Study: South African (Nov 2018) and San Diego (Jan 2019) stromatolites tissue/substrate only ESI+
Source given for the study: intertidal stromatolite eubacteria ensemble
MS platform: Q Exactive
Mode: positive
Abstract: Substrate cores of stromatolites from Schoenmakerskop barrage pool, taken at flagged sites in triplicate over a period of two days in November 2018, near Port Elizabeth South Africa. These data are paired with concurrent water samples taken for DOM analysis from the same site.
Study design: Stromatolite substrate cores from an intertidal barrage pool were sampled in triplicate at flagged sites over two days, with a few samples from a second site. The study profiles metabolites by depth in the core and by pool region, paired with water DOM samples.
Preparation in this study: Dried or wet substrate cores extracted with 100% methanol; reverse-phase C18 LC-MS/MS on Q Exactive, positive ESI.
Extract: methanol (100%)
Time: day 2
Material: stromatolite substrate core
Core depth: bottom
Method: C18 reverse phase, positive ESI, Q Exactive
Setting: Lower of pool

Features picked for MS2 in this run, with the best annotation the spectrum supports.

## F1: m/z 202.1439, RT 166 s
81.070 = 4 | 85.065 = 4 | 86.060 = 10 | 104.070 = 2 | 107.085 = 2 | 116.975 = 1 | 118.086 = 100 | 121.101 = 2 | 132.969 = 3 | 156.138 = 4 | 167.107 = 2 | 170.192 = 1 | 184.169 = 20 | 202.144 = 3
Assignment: Ion C10H20NO3+, likely [M+H]+ of C10H19NO3; structure open. Class: Carboxylic acids and derivatives. (p = 0.96).
Peak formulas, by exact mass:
  202.144 C10H20NO3+ precursor
  118.086 C5H12NO2+
  86.060 C4H8NO+
  85.065 C5H9O+
  81.070 C6H9+

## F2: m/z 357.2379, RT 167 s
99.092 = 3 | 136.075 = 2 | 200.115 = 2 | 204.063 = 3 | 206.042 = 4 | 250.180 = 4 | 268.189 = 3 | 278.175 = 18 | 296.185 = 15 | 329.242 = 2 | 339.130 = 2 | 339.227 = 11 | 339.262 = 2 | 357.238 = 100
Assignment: The ion is C18H33N2O5+. (p = 1.00).
Peak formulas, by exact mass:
  357.238 C18H33N2O5+ precursor
  339.227 C18H31N2O4+
  296.185 C16H26NO4+
  278.175 C16H24NO3+
  250.180 C15H24NO2+
  136.075 C8H10NO+
  99.092 C5H11N2+

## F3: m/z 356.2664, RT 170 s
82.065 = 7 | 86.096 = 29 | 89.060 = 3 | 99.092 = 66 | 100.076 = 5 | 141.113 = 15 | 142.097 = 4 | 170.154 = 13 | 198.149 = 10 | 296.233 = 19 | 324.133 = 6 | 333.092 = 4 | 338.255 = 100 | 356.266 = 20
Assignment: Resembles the [M+H]+ spectrum of leupeptin (CC(=O)NC(CC(C)C)C(=O)NC(CC(C)C)C(=O)NC(C=O)CCCN=C(N)N, m/z 427.3027); the precursor differs by -C3H5NO. That gives C17H33N5O3 ([M+H]+). Suggests an alanine-size residue removed. Treat the relationship as a lead only.
Peak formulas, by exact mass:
  356.266 C17H34N5O3+ precursor
  338.255 C17H32N5O2+
  296.233 C16H30N3O2+
  198.149 C11H20NO2+
  142.097 C6H12N3O+
  141.113 C6H13N4+
  100.076 C5H10NO+
  99.092 C5H11N2+
  86.096 C5H12N+
  82.065 C5H8N+

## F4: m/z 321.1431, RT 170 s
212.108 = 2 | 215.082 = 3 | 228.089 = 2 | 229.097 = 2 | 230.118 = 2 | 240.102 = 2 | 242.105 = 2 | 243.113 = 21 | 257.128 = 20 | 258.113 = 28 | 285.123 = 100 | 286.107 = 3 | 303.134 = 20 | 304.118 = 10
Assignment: Ion C16H21N2O5+, likely [M+H]+ of C16H20N2O5; structure open. (p = 0.90).
Peak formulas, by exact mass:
  304.118 C16H18NO5+
  303.134 C16H19N2O4+
  285.123 C16H17N2O3+
  258.113 C15H16NO3+
  257.128 C15H17N2O2+
  243.113 C14H15N2O2+

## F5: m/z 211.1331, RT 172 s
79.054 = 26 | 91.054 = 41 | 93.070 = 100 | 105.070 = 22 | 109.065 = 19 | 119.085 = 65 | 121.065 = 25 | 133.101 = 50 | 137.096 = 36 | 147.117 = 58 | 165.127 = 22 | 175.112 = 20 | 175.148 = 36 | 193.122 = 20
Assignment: Ion C12H19O3+, likely [M+H]+ of C12H18O3; structure open. (p = 0.71).
Peak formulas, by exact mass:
  193.122 C12H17O2+
  175.112 C12H15O+
  165.127 C11H17O+
  147.117 C11H15+
  137.096 C9H13O+
  133.101 C10H13+
  121.065 C8H9O+
  119.085 C9H11+
  109.065 C7H9O+
  105.070 C8H9+
  93.070 C7H9+
  91.054 C7H7+
  79.054 C6H7+

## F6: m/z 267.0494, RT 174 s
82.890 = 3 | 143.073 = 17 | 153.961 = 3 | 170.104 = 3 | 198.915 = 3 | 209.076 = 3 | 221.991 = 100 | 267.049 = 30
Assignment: Ion C12H16BrN2+, likely [M+H]+ of C12H15BrN2; structure open. Class: Indoles and derivatives. (p = 0.99).
Peak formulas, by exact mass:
  267.049 C12H16BrN2+ precursor
  221.991 C10H9BrN+
  143.073 C10H9N+•
Structure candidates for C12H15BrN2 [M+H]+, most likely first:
  5-Bromo-DMT, CN(C)CCc1c[nH]c2ccc(Br)cc12, p=0.25
  2-(6-bromo-1H-indol-3-yl)-N,N-dimethylethanamine, CN(C)CCc1c[nH]c2cc(Br)ccc12, p=0.07
  other, p=0.68

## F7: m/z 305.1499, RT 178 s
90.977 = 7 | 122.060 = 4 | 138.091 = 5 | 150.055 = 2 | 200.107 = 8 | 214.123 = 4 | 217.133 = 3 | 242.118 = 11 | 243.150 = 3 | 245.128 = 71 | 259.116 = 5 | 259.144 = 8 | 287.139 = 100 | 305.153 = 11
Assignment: Ion C16H21N2O4+, likely [M+H]+ of C16H20N2O4; structure open. Class: Pyrrolines. (p = 0.98).
Peak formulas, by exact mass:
  305.153 C16H21N2O4+ precursor
  287.139 C16H19N2O3+
  259.144 C15H19N2O2+
  245.128 C14H17N2O2+
  242.118 C15H16NO2+
  214.123 C14H16NO+
  200.107 C13H14NO+
  138.091 C8H12NO+
Structure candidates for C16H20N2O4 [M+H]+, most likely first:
  CCC1=C(C=C2NC(=O)C(CCC(=O)O)=C2C)NC(=O)C1C, p=0.15
  CCC1C(=O)NC(C=C2NC(=O)C(CCC(=O)O)=C2C)=C1C, p=0.14
  other, p=0.71

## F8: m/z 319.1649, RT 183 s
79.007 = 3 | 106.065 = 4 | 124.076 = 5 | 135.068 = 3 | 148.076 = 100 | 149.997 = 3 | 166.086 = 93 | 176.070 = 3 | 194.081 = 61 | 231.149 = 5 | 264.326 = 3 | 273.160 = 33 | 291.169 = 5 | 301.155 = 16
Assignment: Ion C17H23N2O4+, likely [M+H]+ of C17H22N2O4; structure open. (p = 0.95).
Peak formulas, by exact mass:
  301.155 C17H21N2O3+
  273.160 C16H21N2O2+
  231.149 C14H19N2O+
  194.081 C10H12NO3+
  166.086 C9H12NO2+
  148.076 C9H10NO+
  124.076 C7H10NO+

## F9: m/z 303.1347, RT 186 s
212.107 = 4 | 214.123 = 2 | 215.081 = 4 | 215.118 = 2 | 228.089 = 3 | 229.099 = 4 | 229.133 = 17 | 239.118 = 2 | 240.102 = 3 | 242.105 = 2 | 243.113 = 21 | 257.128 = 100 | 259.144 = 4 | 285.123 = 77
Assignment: The ion is C16H19N2O4+. (p = 1.00).
Peak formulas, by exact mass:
  285.123 C16H17N2O3+
  257.128 C15H17N2O2+
  243.113 C14H15N2O2+
  229.133 C14H17N2O+
  212.107 C14H14NO+

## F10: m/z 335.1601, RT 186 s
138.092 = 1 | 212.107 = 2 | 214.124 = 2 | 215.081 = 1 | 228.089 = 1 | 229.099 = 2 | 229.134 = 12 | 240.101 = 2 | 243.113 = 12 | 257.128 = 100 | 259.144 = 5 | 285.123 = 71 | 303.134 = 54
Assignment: Ion C17H23N2O5+, likely [M+H]+ of C17H22N2O5; structure open. (p = 0.93).
Peak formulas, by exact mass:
  303.134 C16H19N2O4+
  285.123 C16H17N2O3+
  259.144 C15H19N2O2+
  257.128 C15H17N2O2+
  243.113 C14H15N2O2+
  229.134 C14H17N2O+

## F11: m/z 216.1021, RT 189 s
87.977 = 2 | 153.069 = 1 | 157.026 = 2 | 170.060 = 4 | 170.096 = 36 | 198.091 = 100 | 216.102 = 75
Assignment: Ion C13H14NO2+, likely [M+H]+ of C13H13NO2; structure open. (p = 0.99).
Peak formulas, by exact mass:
  216.102 C13H14NO2+ precursor
  198.091 C13H12NO+
  170.096 C12H12N+
  170.060 C11H8NO+

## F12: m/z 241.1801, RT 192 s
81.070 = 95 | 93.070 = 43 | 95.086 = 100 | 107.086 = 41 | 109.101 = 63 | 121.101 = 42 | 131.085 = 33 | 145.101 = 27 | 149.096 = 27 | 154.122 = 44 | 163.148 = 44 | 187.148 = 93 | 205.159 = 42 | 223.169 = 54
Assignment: The ion is C14H25O3+. (p = 1.00).
Peak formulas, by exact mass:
  223.169 C14H23O2+
  205.159 C14H21O+
  187.148 C14H19+
  163.148 C12H19+
  145.101 C11H13+
  131.085 C10H11+
  121.101 C9H13+
  109.101 C8H13+
  107.086 C8H11+
  95.086 C7H11+
  93.070 C7H9+
  81.070 C6H9+
